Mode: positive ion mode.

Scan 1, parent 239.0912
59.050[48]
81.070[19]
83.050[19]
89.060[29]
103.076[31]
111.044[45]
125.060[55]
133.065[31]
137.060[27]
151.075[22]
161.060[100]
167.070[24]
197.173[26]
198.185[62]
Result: Likely formula C12H14O5 ([M+H]+, ion C12H15O5+). Confidence 0.97. Retention time: 3.5 min.
Fragment ions: 59.050: C3H7O+; 81.070: C6H9+; 83.050: C5H7O+; 89.060: C4H9O2+; 103.076: C5H11O2+; 111.044: C6H7O2+; 125.060: C7H9O2+; 133.065: C9H9O+; 137.060: C8H9O2+; 151.075: C9H11O2+ (C3H4O3 lost); 161.060: C10H9O2+ (C2H6O3 lost); 167.070: C9H11O3+ (C3H4O2 lost)

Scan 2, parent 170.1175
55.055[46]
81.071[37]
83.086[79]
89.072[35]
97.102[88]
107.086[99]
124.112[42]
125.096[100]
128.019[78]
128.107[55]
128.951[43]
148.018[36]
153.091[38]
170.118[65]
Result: The ion is C9H16NO2+. Confidence 0.99. Retention time: 3.5 min.
Fragment ions: 55.055: C4H7+; 81.071: C6H9+ (C3H7NO2 lost); 83.086: C6H11+ (C3H5NO2 lost); 97.102: C7H13+ (C2H3NO2 lost); 107.086: C8H11+ (CH5NO2 lost); 124.112: C8H14N+ (CH2O2 lost); 125.096: C8H13O+ (CH3NO lost); 128.107: C7H14NO+ (C2H2O lost); 153.091: C9H13O2+ (NH3 lost); 170.118: C9H16NO2+ (precursor)

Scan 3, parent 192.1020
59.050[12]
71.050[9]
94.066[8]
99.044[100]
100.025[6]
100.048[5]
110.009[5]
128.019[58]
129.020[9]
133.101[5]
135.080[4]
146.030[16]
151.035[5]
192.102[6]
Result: The ion is C11H14NO2+. Confidence 0.98. Retention time: 3.5 min.
Fragment ions: 59.050: C3H7O+; 71.050: C4H7O+; 94.066: C6H8N+ (C5H6O2 lost); 99.044: C5H7O2+ (C6H7N lost); 133.101: C10H13+ (CHNO2 lost); 135.080: C9H11O+ (C2H3NO lost); 192.102: C11H14NO2+ (precursor)

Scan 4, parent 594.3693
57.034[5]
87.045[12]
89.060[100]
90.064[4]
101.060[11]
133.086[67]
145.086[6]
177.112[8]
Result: Likely formula C25H52O14 ([M+NH4]+, ion C25H56NO14+). Confidence 0.97. Retention time: 3.6 min.
Fragment ions: 57.034: C3H5O+; 87.045: C4H7O2+; 89.060: C4H9O2+; 101.060: C5H9O2+; 133.086: C6H13O3+; 145.086: C7H13O3+; 177.112: C8H17O4+
Possible structures for C25H52O14 [M+NH4]+ (probability): OCCOCCOCCOCCOCCOCCOCC(O)COCCOCCOCCOCCOCCO (in silico): 0.07; OCCOCCOCCOCCOCCOCCOCCOCCOCCOCCOCCOCC(O)CO (in silico): 0.05; COC(O)COCCOCCOCCOCCOCCOCCOCCOCCOCCOCCOCCO: 0.04; OCCOCCOCCOCCOCCOCCOCCOCC(O)COCCOCCOCCOCCO (in silico): 0.03; other: 0.81

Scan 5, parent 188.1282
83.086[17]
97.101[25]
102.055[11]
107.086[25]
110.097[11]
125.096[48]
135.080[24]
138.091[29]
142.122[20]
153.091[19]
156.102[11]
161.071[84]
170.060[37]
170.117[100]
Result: The ion is C9H18NO3+. Confidence 1.00. Retention time: 3.7 min.
Fragment ions: 83.086: C6H11+; 97.101: C7H13+ (C2H5NO3 lost); 102.055: C4H8NO2+ (C5H10O lost); 107.086: C8H11+ (CH7NO3 lost); 110.097: C7H12N+ (C2H6O3 lost); 125.096: C8H13O+ (CH5NO2 lost); 135.080: C9H11O+ (2 H2O + NH3 lost); 138.091: C8H12NO+ (CH6O2 lost); 142.122: C8H16NO+ (CH2O2 lost); 153.091: C9H13O2+ (H2O + NH3 lost); 156.102: C8H14NO2+ (CH4O lost); 170.117: C9H16NO2+ (H2O lost)

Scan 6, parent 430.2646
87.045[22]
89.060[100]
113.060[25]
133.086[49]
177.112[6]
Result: Likely formula C18H36O10 ([M+NH4]+, ion C18H40NO10+). Confidence 0.96. Retention time: 3.8 min.
Fragment ions: 87.045: C4H7O2+; 89.060: C4H9O2+; 113.060: C6H9O2+; 133.086: C6H13O3+; 177.112: C8H17O4+
Possible structures for C18H36O10 [M+NH4]+ (probability): O=C(O)CCCOCCOCCOCCOCCOCCOCCOCCO (in silico): 0.08; COC(=O)CCOCCOCCOCCOCCOCCOCCOCCO: 0.08; O=CCOCCOCCOCCOCCOCCOCCOCCOCCO (in silico): 0.04; other: 0.80

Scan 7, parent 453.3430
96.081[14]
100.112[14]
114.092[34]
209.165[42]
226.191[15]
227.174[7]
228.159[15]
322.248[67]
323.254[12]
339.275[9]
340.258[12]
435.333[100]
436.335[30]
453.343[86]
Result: The ion is C24H45N4O4+. Confidence 0.98. Retention time: 3.8 min.
Fragment ions: 96.081: C6H10N+; 100.112: C6H14N+; 114.092: C6H12NO+; 209.165: C12H21N2O+; 226.191: C12H24N3O+; 228.159: C12H22NO3+; 322.248: C18H32N3O2+; 339.275: C18H35N4O2+; 435.333: C24H43N4O3+ (H2O lost); 453.343: C24H45N4O4+ (precursor)

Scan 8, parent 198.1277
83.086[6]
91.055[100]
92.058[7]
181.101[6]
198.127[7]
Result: The ion is C14H16N+. Class: Benzene and substituted derivatives. Confidence 1.00. Retention time: 3.8 min.
Fragment ions: 83.086: C6H11+; 91.055: C7H7+; 181.101: C14H13+ (NH3 lost); 198.127: C14H16N+ (precursor)

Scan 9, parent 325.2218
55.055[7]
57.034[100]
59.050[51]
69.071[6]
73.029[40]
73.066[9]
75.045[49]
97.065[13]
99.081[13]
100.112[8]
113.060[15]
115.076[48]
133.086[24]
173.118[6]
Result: Likely formula C15H32O7 ([M+H]+, ion C15H33O7+). Confidence 0.93. Retention time: 3.8 min.
Fragment ions: 55.055: C4H7+; 57.034: C3H5O+; 59.050: C3H7O+; 69.071: C5H9+; 73.029: C3H5O2+; 73.066: C4H9O+; 75.045: C3H7O2+; 97.065: C6H9O+; 99.081: C6H11O+; 113.060: C6H9O2+; 115.076: C6H11O2+; 133.086: C6H13O3+; 173.118: C9H17O3+
Possible structures for C15H32O7 [M+H]+ (probability): CC(O)COCC(COCC(C)OCC(C)O)OCC(C)O: 0.12; CC(O)COC(C)COCC(O)COC(C)COC(C)CO: 0.05; other: 0.83

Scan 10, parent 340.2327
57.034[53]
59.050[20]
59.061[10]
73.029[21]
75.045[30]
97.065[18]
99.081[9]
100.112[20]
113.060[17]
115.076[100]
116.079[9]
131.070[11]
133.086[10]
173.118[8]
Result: The ion is C15H34NO7+. Confidence 0.99. Retention time: 3.9 min.
Fragment ions: 57.034: C3H5O+; 59.050: C3H7O+; 73.029: C3H5O2+; 75.045: C3H7O2+; 97.065: C6H9O+; 99.081: C6H11O+; 113.060: C6H9O2+; 115.076: C6H11O2+; 131.070: C6H11O3+; 133.086: C6H13O3+; 173.118: C9H17O3+

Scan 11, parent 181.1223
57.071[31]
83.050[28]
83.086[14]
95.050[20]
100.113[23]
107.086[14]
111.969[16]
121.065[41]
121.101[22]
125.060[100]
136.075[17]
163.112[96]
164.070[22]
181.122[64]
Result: The ion is C11H17O2+. Confidence 0.99. Retention time: 3.9 min.
Fragment ions: 57.071: C4H9+; 83.050: C5H7O+ (C6H10O lost); 83.086: C6H11+ (C5H6O2 lost); 95.050: C6H7O+ (C5H10O lost); 107.086: C8H11+ (C3H6O2 lost); 121.065: C8H9O+ (C3H8O lost); 121.101: C9H13+ (C2H4O2 lost); 125.060: C7H9O2+ (C4H8 lost); 163.112: C11H15O+ (H2O lost); 181.122: C11H17O2+ (precursor)

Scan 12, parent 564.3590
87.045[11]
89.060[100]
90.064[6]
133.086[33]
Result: [M+NH4]+ of C24H50O13: dodecaethylene glycol, OCCOCCOCCOCCOCCOCCOCCOCCOCCOCCOCCOCCO. Confidence 0.96. Retention time: 4.0 min.
Fragment ions: 87.045: C4H7O2+; 89.060: C4H9O2+; 133.086: C6H13O3+
Possible structures for C24H50O13 [M+NH4]+ (probability): dodecaethylene glycol, OCCOCCOCCOCCOCCOCCOCCOCCOCCOCCOCCOCCO: 0.96; other: 0.04

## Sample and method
Organism listed for the study: Water
Method: in-house method, reversed-phase LC-HRMS
Material: river water passive sampler extract
MassIVE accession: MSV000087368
